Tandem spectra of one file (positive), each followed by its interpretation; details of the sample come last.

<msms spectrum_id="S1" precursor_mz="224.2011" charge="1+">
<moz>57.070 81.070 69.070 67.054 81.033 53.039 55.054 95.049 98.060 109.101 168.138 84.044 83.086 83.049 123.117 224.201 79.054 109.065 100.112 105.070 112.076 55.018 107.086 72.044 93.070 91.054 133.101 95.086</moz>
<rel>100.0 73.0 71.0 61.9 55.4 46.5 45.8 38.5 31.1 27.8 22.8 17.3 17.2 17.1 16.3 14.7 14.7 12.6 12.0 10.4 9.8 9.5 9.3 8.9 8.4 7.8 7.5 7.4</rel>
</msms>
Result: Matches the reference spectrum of Pellitorine. Formula C14H25NO, ion [M+H]+, structure CCCCCC=CC=CC(=O)NCC(C)C. No standard was run, so an isomer is possible. Compound class: Fatty Acyls. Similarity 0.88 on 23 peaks. Elutes at 11.2 min.

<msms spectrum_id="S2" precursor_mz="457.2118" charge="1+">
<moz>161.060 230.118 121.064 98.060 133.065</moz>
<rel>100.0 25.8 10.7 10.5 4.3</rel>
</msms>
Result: Ion formula C28H29N2O4+; adduct and structure open. (p = 0.95). Elutes at 11.2 min.

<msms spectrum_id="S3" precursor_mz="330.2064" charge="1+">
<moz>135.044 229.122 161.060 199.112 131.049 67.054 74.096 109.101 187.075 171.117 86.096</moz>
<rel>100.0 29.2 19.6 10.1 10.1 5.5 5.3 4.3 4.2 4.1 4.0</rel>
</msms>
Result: Main product ions: 229.122 C15H17O2+, 199.112 C14H15O+, 161.060 C10H9O2+, 135.044 C8H7O2+. Ion formula C20H28NO3+; adduct and structure open. Class: Benzodioxoles. (p = 1.00). Elutes at 11.3 min.

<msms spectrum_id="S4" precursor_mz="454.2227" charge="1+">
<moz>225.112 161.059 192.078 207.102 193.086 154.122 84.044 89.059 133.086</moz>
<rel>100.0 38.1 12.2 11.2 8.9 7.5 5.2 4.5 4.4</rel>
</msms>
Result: Main product ions: 225.112 C12H17O4+, 207.102 C12H15O3+, 193.086 C11H13O3+, 161.059 C10H9O2+. Ion formula C26H32NO6+; adduct and structure open. (p = 0.94). Elutes at 11.3 min.

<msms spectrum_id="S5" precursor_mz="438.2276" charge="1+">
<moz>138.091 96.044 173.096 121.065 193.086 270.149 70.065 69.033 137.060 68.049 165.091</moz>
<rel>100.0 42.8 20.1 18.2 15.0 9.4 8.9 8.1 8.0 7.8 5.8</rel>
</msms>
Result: Ion formula probably C26H32NO5+. (p = 0.69). Elutes at 11.3 min.

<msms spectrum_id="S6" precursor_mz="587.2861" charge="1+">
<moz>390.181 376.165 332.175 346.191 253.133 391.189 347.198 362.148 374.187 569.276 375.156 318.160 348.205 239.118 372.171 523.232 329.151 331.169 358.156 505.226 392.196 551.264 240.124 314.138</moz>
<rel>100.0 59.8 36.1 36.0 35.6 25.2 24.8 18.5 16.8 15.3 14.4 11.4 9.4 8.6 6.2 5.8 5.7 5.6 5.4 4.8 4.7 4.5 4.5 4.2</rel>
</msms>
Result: Likely formula C33H38N4O6 ([M+H]+, ion C33H39N4O6+). Class: Tetrapyrroles and derivatives. (p = 0.98). Elutes at 11.3 min.

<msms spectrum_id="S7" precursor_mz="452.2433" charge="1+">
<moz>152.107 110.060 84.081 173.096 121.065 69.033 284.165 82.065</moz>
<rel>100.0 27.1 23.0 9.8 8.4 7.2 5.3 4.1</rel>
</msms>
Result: Ion formula probably C27H34NO5+. (p = 0.51). Elutes at 11.4 min.

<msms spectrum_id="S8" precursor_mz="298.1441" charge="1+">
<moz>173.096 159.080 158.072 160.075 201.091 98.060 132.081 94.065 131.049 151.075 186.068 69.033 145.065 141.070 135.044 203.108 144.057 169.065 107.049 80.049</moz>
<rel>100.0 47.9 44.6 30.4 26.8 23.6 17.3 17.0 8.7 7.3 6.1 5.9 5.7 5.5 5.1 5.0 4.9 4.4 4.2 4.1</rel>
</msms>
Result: Ion formula C18H20NO3+; adduct and structure open. (p = 0.97). Elutes at 11.5 min.

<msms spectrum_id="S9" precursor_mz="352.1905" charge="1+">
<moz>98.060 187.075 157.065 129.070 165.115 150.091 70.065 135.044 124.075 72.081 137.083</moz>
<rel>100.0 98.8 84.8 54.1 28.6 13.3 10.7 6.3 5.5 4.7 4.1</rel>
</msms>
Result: Assigned ions: 187.075 C12H11O2+, 157.065 C11H9O+, 98.060 C5H8NO+. Ion formula C22H26NO3+; adduct and structure open. Class: Benzodioxoles. (p = 0.96). Elutes at 11.5 min.

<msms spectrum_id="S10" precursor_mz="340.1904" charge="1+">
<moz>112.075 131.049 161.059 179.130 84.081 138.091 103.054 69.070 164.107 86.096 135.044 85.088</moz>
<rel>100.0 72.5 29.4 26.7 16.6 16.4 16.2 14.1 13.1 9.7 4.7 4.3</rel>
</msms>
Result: Ion formula C21H26NO3+; adduct and structure open. Class: Benzodioxoles. (p = 0.99). Elutes at 11.5 min.

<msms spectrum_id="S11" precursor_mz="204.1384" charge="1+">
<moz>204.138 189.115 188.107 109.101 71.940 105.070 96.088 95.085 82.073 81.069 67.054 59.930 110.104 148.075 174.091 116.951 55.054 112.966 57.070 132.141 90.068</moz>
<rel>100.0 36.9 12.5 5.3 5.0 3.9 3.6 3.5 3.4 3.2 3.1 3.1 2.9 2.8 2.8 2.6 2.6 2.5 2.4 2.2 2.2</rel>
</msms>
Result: Ion formula C13H18NO+; adduct and structure open. (p = 0.94). Elutes at 11.7 min.

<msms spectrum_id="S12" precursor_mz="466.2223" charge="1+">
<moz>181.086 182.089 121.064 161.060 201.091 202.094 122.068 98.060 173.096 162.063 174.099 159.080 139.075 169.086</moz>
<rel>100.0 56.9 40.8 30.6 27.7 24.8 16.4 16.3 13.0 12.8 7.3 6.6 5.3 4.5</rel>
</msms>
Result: Ion formula C27H32NO6+; adduct and structure open. (p = 0.94). Elutes at 11.7 min.

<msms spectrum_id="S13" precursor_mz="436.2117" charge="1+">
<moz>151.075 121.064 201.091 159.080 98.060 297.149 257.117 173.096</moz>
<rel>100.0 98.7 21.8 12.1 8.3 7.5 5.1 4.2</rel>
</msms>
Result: Assigned ions: 151.075 C9H11O2+, 121.064 C8H9O+. Ion formula C26H30NO5+; adduct and structure open. (p = 0.93). Elutes at 11.7 min.

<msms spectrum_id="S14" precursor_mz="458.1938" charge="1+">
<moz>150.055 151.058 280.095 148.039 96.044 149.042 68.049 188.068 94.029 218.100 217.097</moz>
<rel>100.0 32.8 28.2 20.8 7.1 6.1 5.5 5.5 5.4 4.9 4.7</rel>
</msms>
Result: Ion formula C26H29NNaO5+; adduct and structure open. Another ion of the same compound would help confirm this. (p = 0.91). Elutes at 11.7 min.

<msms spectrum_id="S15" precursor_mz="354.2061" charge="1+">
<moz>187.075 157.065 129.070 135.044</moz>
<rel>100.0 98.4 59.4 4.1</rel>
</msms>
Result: Ion formula C22H28NO3+; adduct and structure open. Class: Benzodioxoles. (p = 0.99). Elutes at 11.7 min.

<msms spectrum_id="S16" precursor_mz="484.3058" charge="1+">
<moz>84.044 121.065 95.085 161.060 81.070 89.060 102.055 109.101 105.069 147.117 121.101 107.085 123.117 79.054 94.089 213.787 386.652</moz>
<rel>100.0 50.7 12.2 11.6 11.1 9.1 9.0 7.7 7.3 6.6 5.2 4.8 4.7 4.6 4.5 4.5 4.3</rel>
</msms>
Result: Assigned ions: 121.065 C8H9O+, 84.044 C4H6NO+. Ion formula probably C29H42NO5+. (p = 0.74). Elutes at 11.8 min.

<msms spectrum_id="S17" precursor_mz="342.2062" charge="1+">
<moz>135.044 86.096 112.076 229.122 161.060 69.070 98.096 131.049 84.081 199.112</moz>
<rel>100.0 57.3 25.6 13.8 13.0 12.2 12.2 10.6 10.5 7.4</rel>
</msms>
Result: Pipernonaline, C21H27NO3, [M+H]+, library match (level 2). SMILES O=C(C=CCCCCC=Cc1ccc2c(c1)OCO2)N1CCCCC1 Isomers are not excluded. (Organoheterocyclic compounds > Benzodioxoles). Elutes at 11.9 min.

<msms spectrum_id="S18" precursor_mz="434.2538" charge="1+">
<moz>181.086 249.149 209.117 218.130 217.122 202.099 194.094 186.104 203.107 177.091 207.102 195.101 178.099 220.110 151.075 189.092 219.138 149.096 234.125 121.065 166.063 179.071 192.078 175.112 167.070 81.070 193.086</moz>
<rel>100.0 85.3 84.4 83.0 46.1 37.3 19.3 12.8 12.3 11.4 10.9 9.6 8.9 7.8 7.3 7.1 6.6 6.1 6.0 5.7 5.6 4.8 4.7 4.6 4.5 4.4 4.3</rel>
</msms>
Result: Ion formula C24H36NO6+; adduct and structure open. (p = 1.00). Elutes at 12.0 min.

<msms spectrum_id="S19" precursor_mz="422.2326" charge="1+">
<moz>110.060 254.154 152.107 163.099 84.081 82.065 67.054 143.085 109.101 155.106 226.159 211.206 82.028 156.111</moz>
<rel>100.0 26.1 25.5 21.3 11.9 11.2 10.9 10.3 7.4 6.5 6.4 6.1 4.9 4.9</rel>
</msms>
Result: Formula only (level 4): ion C26H32NO4+; adduct uncertain. Elutes at 12.1 min.

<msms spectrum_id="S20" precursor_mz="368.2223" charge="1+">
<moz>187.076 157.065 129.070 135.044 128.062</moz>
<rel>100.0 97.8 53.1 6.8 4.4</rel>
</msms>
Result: Peaks explained: 187.076 C12H11O2+, 157.065 C11H9O+. Ion formula C23H30NO3+; adduct and structure open. Class: Benzodioxoles. (p = 0.99). Elutes at 12.3 min.

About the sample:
Source: Piper
Instrument: Orbitrap ID-X
Preparation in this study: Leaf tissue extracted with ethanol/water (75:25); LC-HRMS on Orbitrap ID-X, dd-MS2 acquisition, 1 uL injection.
Material: leaf
Method: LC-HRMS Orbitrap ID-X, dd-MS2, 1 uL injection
Extract: ethanol/water 75:25
Title: Piper Plants LC-HRMS Screening
Repository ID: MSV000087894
